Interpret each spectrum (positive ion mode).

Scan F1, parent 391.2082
81.034 [4](C5H5O+)  86.097 [11](C5H12N+)  116.071 [28](C5H10NO2+)  128.107 [4](C7H14NO+)  149.024 [8](C8H5O3+)  164.107 [23](C10H14NO+)  170.081 [5](C8H12NO3+)  184.097 [5](C9H14NO3+)  194.081 [5](C10H12NO3+)  194.118 [7](C11H16NO2+)
210.113 [6](C11H16NO3+)  212.128 [14](C11H18NO3+)  229.155 [19](C11H21N2O3+)  230.139 [74](C11H20NO4+)  242.102 [9](C11H16NO5+)  248.150 [4](C11H22NO5+)  307.165 [100](C16H23N2O4+)  337.176 [11](C17H25N2O5+)  355.187 [99](C17H27N2O6+)  373.197 [28](C17H29N2O7+)
391.208 [10](C17H31N2O8+ precursor)
Interpretation: C17H31N2O8+; most likely C17H30N2O8 as [M+H]+. No structure assigned. tR 288 s.
Structure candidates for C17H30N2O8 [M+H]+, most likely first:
  CC(C)CC(NCC(=O)C(O)C(O)C(O)CO)C(=O)N1CCCC1C(=O)O (in silico) (0.15)
  something else (0.85)

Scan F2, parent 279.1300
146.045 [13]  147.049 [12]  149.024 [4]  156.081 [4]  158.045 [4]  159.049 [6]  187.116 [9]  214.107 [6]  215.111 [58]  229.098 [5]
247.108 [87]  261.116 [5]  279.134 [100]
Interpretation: Unknown. tR 288 s.

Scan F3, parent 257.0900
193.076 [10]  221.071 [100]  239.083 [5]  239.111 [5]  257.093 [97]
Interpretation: No annotation. tR 289 s.

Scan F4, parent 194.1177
107.049 [3](C7H7O+)  135.044 [47](C8H7O2+)  194.118 [100](C11H16NO2+ precursor)
Interpretation: Composition C11H16NO2+; not identified further. tR 290 s.

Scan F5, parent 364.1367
143.032 [11](C4H8NaO4+)  202.084 [13](C10H13NNaO2+)  244.095 [42](C12H15NNaO3+)  274.105 [6](C13H17NNaO4+)  328.117 [2]  364.137 [100](C16H23NNaO7+ precursor)
Interpretation: C16H23NNaO7+; most likely C16H23NO7 as [M+Na]+. No structure assigned. tR 292 s.
Structure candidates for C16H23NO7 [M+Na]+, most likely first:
  COc1cc(C=CCNC(C=O)C(O)C(O)C(O)CO)ccc1O (0.30)
  COC(=O)C(Cc1ccccc1)NC(C=O)C(O)C(O)C(O)CO (in silico) (0.09)
  something else (0.61)

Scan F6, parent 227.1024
90.977 [6]  96.081 [8](C6H10N+)  124.076 [47](C7H10NO+)  137.071 [14](C7H9N2O+)  138.079 [100](C7H10N2O+•)  139.087 [17](C7H11N2O+)  142.050 [15](C6H8NO3+)  149.071 [27](C8H9N2O+)  167.081 [9](C8H11N2O2+)  181.096 [10](C9H13N2O2+)
209.091 [6](C10H13N2O3+)  227.102 [92](C10H15N2O4+ precursor)
Interpretation: Composition C10H15N2O4+; not identified further. tR 292 s.

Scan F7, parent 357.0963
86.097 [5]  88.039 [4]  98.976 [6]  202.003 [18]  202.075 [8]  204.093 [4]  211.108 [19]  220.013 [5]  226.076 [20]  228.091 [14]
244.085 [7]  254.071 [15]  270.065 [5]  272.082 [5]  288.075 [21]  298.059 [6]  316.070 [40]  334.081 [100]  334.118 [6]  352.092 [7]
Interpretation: No confident match or formula. tR 293 s.

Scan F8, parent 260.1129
102.055 [7](C4H8NO2+)  130.050 [20](C5H8NO3+)  146.045 [29](C5H8NO4+)  158.045 [32](C6H8NO4+)  158.118 [4](C8H16NO2+)  186.112 [38](C9H16NO3+)  214.107 [100](C10H16NO4+)
Interpretation: Composition C11H18NO6+; not identified further. tR 294 s.

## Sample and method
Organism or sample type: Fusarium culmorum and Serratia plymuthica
Acquired on: Q-Exactive
Preparation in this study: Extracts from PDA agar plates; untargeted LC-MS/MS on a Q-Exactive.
Medium: PDA agar
Treatment: co-culture interaction zone
Dataset: Fusarium - Serratia Interaction
